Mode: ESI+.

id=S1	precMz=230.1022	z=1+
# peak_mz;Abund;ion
69.0342;55;C4H5O+ (loss of C6H11NO4)
69.0707;49;C5H9+ (loss of C5H7NO5)
85.0292;48;C4H5O2+ (loss of C6H11NO3)
86.0608;606;C4H8NO+ (loss of C6H8O4)
86.0971;218;C5H12N+ (loss of C5H4O5)
97.0291;176;C5H5O2+ (loss of C5H11NO3)
98.0607;649;C5H8NO+ (loss of C5H8O4)
98.0971;325;C6H12N+ (loss of C4H4O5)
100.1127;42;C6H14N+ (loss of C4H2O5)
109.0290;72;C6H5O2+ (loss of C4H11NO3)
127.0395;48;C6H7O3+ (loss of C4H9NO2)
128.1075;106;C7H14NO+ (loss of C3H2O4)
170.1179;66;
182.0818;396;C9H12NO3+ (loss of CH4O2)
194.0817;1000;C10H12NO3+ (loss of 2 H2O)
212.0925;406;C10H14NO4+ (loss of H2O)
212.1270;92;
230.1033;133;C10H16NO5+ (precursor)
$$$$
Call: Ion formula C10H16NO5+; adduct and structure open. Confidence 1.00. Retention time: 4.0 min.

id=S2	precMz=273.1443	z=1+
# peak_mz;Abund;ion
70.0660;147;C4H8N+
71.0692;51;
72.0817;29;C4H10N+
84.0451;26;C4H6NO+ (loss of C8H15NO4)
97.0291;111;C5H5O2+ (loss of C7H16N2O3)
111.0924;71;C6H11N2+ (loss of C6H10O5)
130.0504;205;C5H8NO3+ (loss of C7H13NO2)
142.0507;42;C6H8NO3+ (loss of C6H13NO2)
169.1341;35;C9H17N2O+ (loss of C3H4O4)
170.1378;92;
183.1136;151;C9H15N2O2+ (loss of C3H6O3)
192.0655;27;C10H10NO3+ (loss of C2H11NO2)
198.1324;26;
226.0721;29;
238.0717;94;
256.0815;29;
256.1270;17;
273.1455;1000;C12H21N2O5+ (precursor)
$$$$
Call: Ion formula C12H21N2O5+; adduct and structure open. Confidence 0.98. Retention time: 4.2 min.

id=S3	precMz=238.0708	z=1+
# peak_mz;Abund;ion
81.0343;84;C5H5O+ (loss of C6H7NO4)
84.0452;102;C4H6NO+ (loss of C7H6O4)
97.0292;102;C5H5O2+ (loss of C6H7NO3)
109.0290;399;C6H5O2+ (loss of C5H7NO3)
114.0555;54;C5H8NO2+ (loss of C6H4O3)
130.0499;62;C5H8NO3+ (loss of C6H4O2)
136.0760;70;C8H10NO+ (loss of C3H2O4)
142.0503;153;C6H8NO3+ (loss of C5H4O2)
154.0504;200;C7H8NO3+ (loss of C4H4O2)
164.0710;300;C9H10NO2+ (loss of C2H2O3)
176.0721;46;C10H10NO2+ (loss of CH2O3)
182.0810;47;C9H12NO3+ (loss of C2O2)
192.0659;772;C10H10NO3+ (loss of CH2O2)
192.1019;51;
210.0757;103;
220.0602;80;
220.0975;97;
238.0712;1000;C11H12NO5+ (precursor)
$$$$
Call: Ion formula C11H12NO5+; adduct and structure open. Class: Carboxylic acids and derivatives. Confidence 1.00. Retention time: 4.3 min.

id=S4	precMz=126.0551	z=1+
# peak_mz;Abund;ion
53.0395;31;
55.0187;38;
71.0500;43;C4H7O+ (loss of C2HNO)
80.0502;28;
81.0343;108;C5H5O+ (loss of CH3NO)
84.9604;57;
99.0447;28;
108.0450;1000;C6H6NO+ (loss of H2O)
109.0290;307;C6H5O2+ (loss of NH3)
126.0555;338;C6H8NO2+ (precursor)
$$$$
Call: Ion formula C6H8NO2+; adduct and structure open. Confidence 0.99. Retention time: 4.1 min.

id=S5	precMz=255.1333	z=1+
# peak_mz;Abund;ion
87.0449;256;C4H7O2+ (loss of C8H12N2O2)
97.0291;764;C5H5O2+ (loss of C7H14N2O2)
112.0512;355;
127.0397;124;C6H7O3+ (loss of C6H12N2O)
130.0507;125;C5H8NO3+ (loss of C7H11NO)
135.0919;115;C8H11N2+ (loss of C4H8O4)
142.0502;141;C6H8NO3+ (loss of C6H11NO)
156.0778;161;
165.1037;125;C9H13N2O+ (loss of C3H6O3)
177.1030;769;C10H13N2O+ (loss of C2H6O3)
182.0973;133;
195.1134;543;C10H15N2O2+ (loss of C2H4O2)
209.0987;214;
213.1245;122;C10H17N2O3+ (loss of C2H2O)
228.1033;117;
237.1239;698;C12H17N2O3+ (loss of H2O)
238.0711;144;
255.1356;1000;C12H19N2O4+ (precursor)
$$$$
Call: Tentative composition C12H19N2O4+. Another ion of the same compound would help confirm this. Confidence 0.87. Retention time: 4.3 min.

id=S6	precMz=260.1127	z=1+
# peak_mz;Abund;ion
84.0452;1000;C4H6NO+ (loss of C7H12O5)
84.0815;220;C5H10N+ (loss of C6H8O6)
85.0485;570;
86.0971;93;C5H12N+ (loss of C6H6O6)
102.0557;74;C4H8NO2+ (loss of C7H10O4)
116.0714;55;C5H10NO2+ (loss of C6H8O4)
129.1028;72;
130.0503;345;C5H8NO3+ (loss of C6H10O3)
131.0541;290;
144.1024;254;C7H14NO2+ (loss of C4H4O4)
147.1134;80;
148.0609;221;C5H10NO4+ (loss of C6H8O2)
149.0646;213;
196.0806;95;
214.1352;99;
224.0951;56;
242.0818;171;
260.1117;180;C11H18NO6+ (precursor)
$$$$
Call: Ion C11H18NO6+, likely [M+H]+ of C11H17NO6; structure open. Class: Carboxylic acids and derivatives. Confidence 0.97. Retention time: 4.2 min.

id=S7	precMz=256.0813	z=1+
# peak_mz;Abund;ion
70.0659;46;C4H8N+ (loss of C7H6O6)
84.0452;72;C4H6NO+ (loss of C7H8O5)
87.0449;136;C4H7O2+ (loss of C7H7NO4)
97.0291;1000;C5H5O2+ (loss of C6H9NO4)
112.0513;156;
114.0556;88;C5H8NO2+ (loss of C6H6O4)
127.0396;101;C6H7O3+ (loss of C5H7NO3)
130.0504;144;C5H8NO3+ (loss of C6H6O3)
142.0503;205;C6H8NO3+ (loss of C5H6O3)
164.0710;48;C9H10NO2+ (loss of C2H4O4)
168.0662;57;C8H10NO3+ (loss of C3H4O3)
182.0972;105;
192.0647;96;
210.0770;54;C10H12NO4+ (loss of CH2O2)
210.0927;51;
226.0721;61;C10H12NO5+ (loss of CH2O)
228.1043;82;
238.0712;173;C11H12NO5+ (loss of H2O)
$$$$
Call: Ion formula C11H14NO6+; adduct and structure open. Confidence 0.99. Retention time: 4.0 min.

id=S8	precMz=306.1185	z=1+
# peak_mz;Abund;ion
70.0658;169;C4H8N+
81.0343;160;C5H5O+
83.0499;153;C5H7O+
84.0451;135;C4H6NO+
96.0448;173;C5H6NO+
97.0292;345;C5H5O2+
126.0555;197;C6H8NO2+ (loss of C6H12O6)
144.0661;1000;C6H10NO3+ (loss of C6H10O5)
156.0654;110;C7H10NO3+ (loss of C5H10O5)
174.1129;175;C8H16NO3+ (loss of C4H4O5)
194.0819;110;C10H12NO3+ (loss of C2H8O5)
222.0776;233;C11H12NO4+ (loss of CH8O4)
240.0871;164;C11H14NO5+ (loss of CH6O3)
242.1035;169;C11H16NO5+ (loss of CH2O2 + H2O)
252.0869;326;C12H14NO5+ (loss of 3 H2O)
270.0981;278;C12H16NO6+ (loss of 2 H2O)
288.1087;598;C12H18NO7+ (loss of H2O)
288.1436;172;
$$$$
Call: Ion formula C12H20NO8+; adduct and structure open. Confidence 0.99. Retention time: 4.1 min.

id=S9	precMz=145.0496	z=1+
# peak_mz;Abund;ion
53.0395;40;C4H5+ (loss of C2H4O4)
55.0188;25;
57.0343;37;
71.0500;266;C4H7O+ (loss of C2H2O3)
81.0344;89;C5H5O+ (loss of CH2O2 + H2O)
85.0291;81;C4H5O2+ (loss of C2H4O2)
99.0448;1000;C5H7O2+ (loss of CH2O2)
99.1002;33;
127.0396;297;C6H7O3+ (loss of H2O)
145.0500;233;C6H9O4+ (precursor)
$$$$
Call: Ion formula C6H9O4+; adduct and structure open. Confidence 1.00. Retention time: 4.2 min.

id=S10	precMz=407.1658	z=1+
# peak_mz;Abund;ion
57.0345;54;C3H5O+
73.0291;115;C3H5O2+
97.0285;38;
115.0390;27;
130.0503;102;C5H8NO3+
131.0535;36;
132.1017;32;
197.0923;84;C9H13N2O3+
221.0918;31;
227.0739;35;
238.0712;39;
239.0738;78;
239.1026;70;
245.1137;47;C10H17N2O5+ (loss of C6H10O5)
257.1125;131;
275.1246;1000;C11H19N2O6+ (loss of C5H8O4)
343.1705;90;
389.1771;42;
$$$$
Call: Ion C16H27N2O10+, likely [M+H]+ of C16H26N2O10; structure open. Confidence 0.96. Retention time: 4.0 min.

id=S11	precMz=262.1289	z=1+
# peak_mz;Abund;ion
72.0815;210;C4H10N+ (loss of C7H10O6)
81.0344;175;C5H5O+ (loss of C6H15NO5)
84.0452;157;C4H6NO+ (loss of C7H14O5)
84.0815;182;C5H10N+ (loss of C6H10O6)
94.0296;306;C5H4NO+ (loss of C6H16O5)
97.0293;338;C5H5O2+ (loss of C6H15NO4)
130.0505;544;C5H8NO3+ (loss of C6H12O3)
130.0871;148;C6H12NO2+ (loss of C5H8O4)
144.1024;331;C7H14NO2+ (loss of C4H6O4)
145.1061;427;
151.0760;140;C9H11O2+ (loss of C2H9NO4)
172.0609;138;C7H10NO4+ (loss of C4H10O2)
202.0883;196;
216.0489;242;
216.0873;400;C9H14NO5+ (loss of C2H6O)
216.1236;1000;C10H18NO4+ (loss of CH2O2)
244.1211;349;
262.1326;468;C11H20NO6+ (precursor)
$$$$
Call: Ion C11H20NO6+, likely [M+H]+ of C11H19NO6; structure open. Class: Carboxylic acids and derivatives. Confidence 0.95. Retention time: 4.2 min.

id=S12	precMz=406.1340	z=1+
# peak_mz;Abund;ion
57.0341;65;C3H5O+
70.0661;122;C4H8N+
73.0293;170;C3H5O2+
84.0451;87;C4H6NO+
97.0291;303;C5H5O2+
114.0552;49;C5H8NO2+
127.0394;55;C6H7O3+
130.0504;1000;C5H8NO3+
142.0507;132;C6H8NO3+
148.0607;48;C5H10NO4+
192.0654;106;
208.0605;47;C10H10NO4+ (loss of C6H14O7)
226.0719;451;C10H12NO5+ (loss of C6H12O6)
238.0719;700;C11H12NO5+ (loss of C5H12O6)
256.0820;344;C11H14NO6+ (loss of C5H10O5)
274.0923;144;
342.1668;814;
388.1727;346;
$$$$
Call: Ion formula C16H24NO11+; adduct and structure open. Confidence 0.95. Retention time: 4.2 min.

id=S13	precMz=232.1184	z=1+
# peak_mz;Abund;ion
86.0608;136;C4H8NO+ (loss of C6H10O4)
86.0973;896;C5H12N+ (loss of C5H6O5)
88.0764;189;C4H10NO+ (loss of C6H8O4)
97.0294;127;C5H5O2+ (loss of C5H13NO3)
98.0609;120;C5H8NO+ (loss of C5H10O4)
98.0972;156;C6H12N+ (loss of C4H6O5)
130.0502;263;C5H8NO3+ (loss of C5H10O2)
142.0505;292;C6H8NO3+ (loss of C4H10O2)
168.0667;185;C8H10NO3+ (loss of C2H8O2)
186.0767;1000;C8H12NO4+ (loss of C2H6O)
186.1109;166;
187.0191;157;
201.0792;268;
205.0293;361;
214.0725;141;
214.1089;681;C10H16NO4+ (loss of H2O)
214.1447;372;
232.1195;799;C10H18NO5+ (precursor)
$$$$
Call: Ion formula C10H18NO5+; adduct and structure open. Confidence 1.00. Retention time: 4.2 min.

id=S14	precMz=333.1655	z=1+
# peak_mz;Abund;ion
72.0816;1000;C4H10N+
86.0972;772;C5H12N+
97.0290;231;C5H5O2+
127.0396;271;C6H7O3+
130.0503;482;C5H8NO3+
142.0506;260;C6H8NO3+ (loss of C8H17NO4)
148.0609;356;C5H10NO4+ (loss of C9H15NO3)
154.0868;313;C8H12NO2+ (loss of C6H13NO5)
159.1133;406;C7H15N2O2+ (loss of C7H10O5)
172.0609;416;C7H10NO4+ (loss of C7H15NO3)
187.1085;248;C8H15N2O3+ (loss of C6H10O4)
188.0925;294;C8H14NO4+ (loss of C6H11NO3)
235.0935;784;C8H15N2O6+ (loss of C6H10O)
238.0719;334;C11H12NO5+ (loss of C3H13NO2)
267.1349;990;C13H19N2O4+ (loss of CH6O3)
273.1089;231;C11H17N2O6+ (loss of C3H8O)
315.1216;245;
315.1558;249;C14H23N2O6+ (loss of H2O)
$$$$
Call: Ion formula C14H25N2O7+; adduct and structure open. Another ion of the same compound would help confirm this. Confidence 0.94. Retention time: 4.3 min.

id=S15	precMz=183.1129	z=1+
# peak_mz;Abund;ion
69.0343;31;C4H5O+ (loss of C5H10N2O)
72.9381;32;
97.9695;41;
111.0447;12;
113.9643;117;
123.0922;102;C7H11N2+ (loss of C2H4O2)
135.0923;79;C8H11N2+ (loss of CH4O2)
139.0871;27;C7H11N2O+ (loss of C2H4O)
141.9592;81;
159.9698;28;
165.1029;537;C9H13N2O+ (loss of H2O)
166.0867;26;C9H12NO2+ (loss of NH3)
183.1135;1000;C9H15N2O2+ (precursor)
$$$$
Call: Ion formula C9H15N2O2+; adduct and structure open. Confidence 0.97. Retention time: 4.2 min.

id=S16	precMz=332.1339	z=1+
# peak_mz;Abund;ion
70.0662;26;
85.0292;101;C4H5O2+
86.0972;116;C5H12N+
97.0291;44;C5H5O2+
127.0398;43;C6H7O3+
132.1024;164;C6H14NO2+
134.0606;300;C8H8NO+ (loss of C6H14O7)
145.0502;28;
152.0711;513;C8H10NO2+ (loss of C6H12O6)
156.0657;26;
170.0818;1000;C8H12NO3+ (loss of C6H10O5)
171.0860;30;
226.0716;26;
227.0751;46;
267.1341;41;
268.0829;26;
314.1258;49;C14H20NO7+ (loss of H2O)
332.1328;79;C14H22NO8+ (precursor)
$$$$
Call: Ion formula C14H22NO8+; adduct and structure open. Confidence 1.00. Retention time: 4.0 min.

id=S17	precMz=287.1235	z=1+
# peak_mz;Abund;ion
70.0660;22;C4H8N+
97.0293;20;C5H5O2+ (loss of C7H14N2O4)
126.0551;19;C6H8NO2+ (loss of C6H11NO4)
144.0661;35;C6H10NO3+ (loss of C6H9NO3)
149.0712;31;C8H9N2O+ (loss of C4H10O5)
173.0712;21;C10H9N2O+ (loss of C2H10O5)
179.0821;18;C9H11N2O2+ (loss of C3H8O4)
191.0820;192;C10H11N2O2+ (loss of C2H8O4)
198.0890;41;C10H14O4+•
209.0927;203;C10H13N2O3+ (loss of C2H6O3)
227.1035;141;C10H15N2O4+ (loss of C2H4O2)
233.0930;43;C12H13N2O3+ (loss of 3 H2O)
241.1192;29;C11H17N2O4+ (loss of CH2O2)
251.1033;125;C12H15N2O4+ (loss of 2 H2O)
252.0891;24;
269.1140;363;C12H17N2O5+ (loss of H2O)
270.1098;58;
287.1252;1000;C12H19N2O6+ (precursor)
$$$$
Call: Ion formula C12H19N2O6+; adduct and structure open. Confidence 0.99. Retention time: 4.2 min.

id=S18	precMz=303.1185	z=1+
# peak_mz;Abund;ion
70.0661;267;C4H8N+
72.0817;201;C4H10N+
86.0973;739;C5H12N+
128.1076;353;C7H14NO+ (loss of C5H5NO6)
151.0553;196;
173.0566;195;C6H9N2O4+ (loss of C6H10O3)
179.0821;213;C9H11N2O2+ (loss of C3H8O5)
190.0833;221;
203.0825;155;C11H11N2O2+ (loss of CH8O5)
221.0929;405;C11H13N2O3+ (loss of CH6O4)
225.0880;496;C10H13N2O4+ (loss of C2H6O3)
239.1031;252;C11H15N2O4+ (loss of CH2O2 + H2O)
243.0975;181;
257.1123;192;
267.0985;315;C12H15N2O5+ (loss of 2 H2O)
285.1100;551;C12H17N2O6+ (loss of H2O)
285.1465;209;
303.1219;1000;C12H19N2O7+ (precursor)
$$$$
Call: Ion C12H19N2O7+, likely [M+H]+ of C12H18N2O7; structure open. Confidence 0.78. Retention time: 4.0 min.

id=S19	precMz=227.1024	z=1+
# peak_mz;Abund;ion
70.0659;45;C4H8N+ (loss of C6H7NO4)
84.0452;25;C4H6NO+ (loss of C6H9NO3)
84.0816;53;C5H10N+ (loss of C5H5NO4)
86.0609;42;C4H8NO+ (loss of C6H7NO3)
86.0972;34;C5H12N+ (loss of C5H3NO4)
97.0290;24;C5H5O2+ (loss of C5H10N2O2)
116.0712;43;C5H10NO2+ (loss of C5H5NO2)
130.0503;16;C5H8NO3+ (loss of C5H7NO)
157.0612;37;C6H9N2O3+ (loss of C4H6O)
163.0872;149;C9H11N2O+ (loss of CH2O2 + H2O)
181.0697;47;
181.0972;38;C9H13N2O2+ (loss of CH2O2)
185.0928;31;C8H13N2O3+ (loss of C2H2O)
209.0928;101;C10H13N2O3+ (loss of H2O)
209.1269;21;
210.0767;27;C10H12NO4+ (loss of NH3)
210.1325;22;
227.1035;1000;C10H15N2O4+ (precursor)
$$$$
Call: Ion C10H15N2O4+, likely [M+H]+ of C10H14N2O4; structure open. Class: Carboxylic acids and derivatives. Confidence 0.83. Retention time: 4.1 min.
Structure candidates for C10H14N2O4 [M+H]+, most likely first: 6% PyroGlu-Pro, O=C1CCC(C(=O)N2CCCC2C(=O)O)N1 | 4% Pelopurin B, O=C1N2CCCC2(O)C(=O)N2CCCC12O | 90% other

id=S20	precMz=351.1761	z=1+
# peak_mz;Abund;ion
72.0818;45;C4H10N+
84.0454;49;C4H6NO+
86.0973;47;C5H12N+
118.0870;68;C5H12NO2+
122.0606;52;C7H8NO+
130.0868;49;C6H12NO2+
143.1179;37;
154.0867;84;C8H12NO2+ (loss of C6H15NO6)
188.0925;59;C8H14NO4+ (loss of C6H13NO4)
189.1242;168;C8H17N2O3+ (loss of C6H10O5)
196.0974;77;
221.1294;100;C12H17N2O2+ (loss of C2H10O6)
234.1344;195;C10H20NO5+ (loss of C4H7NO3)
267.1347;1000;C13H19N2O4+ (loss of CH8O4)
268.1367;38;
269.1502;38;
297.1456;141;C14H21N2O5+ (loss of 3 H2O)
315.1568;190;C14H23N2O6+ (loss of 2 H2O)
$$$$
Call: Ion C14H27N2O8+, likely [M+H]+ of C14H26N2O8; structure open. Class: Carboxylic acids and derivatives. Confidence 0.93. Retention time: 4.1 min.

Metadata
Source given for the study: cereal vinegar sediment (food)
Mass spectrometer: Q Exactive HF-X
Method: positive mode, HSS T3, Q Exactive HF-X
Extract: 80% methanol
Material: cereal vinegar sediment
Study: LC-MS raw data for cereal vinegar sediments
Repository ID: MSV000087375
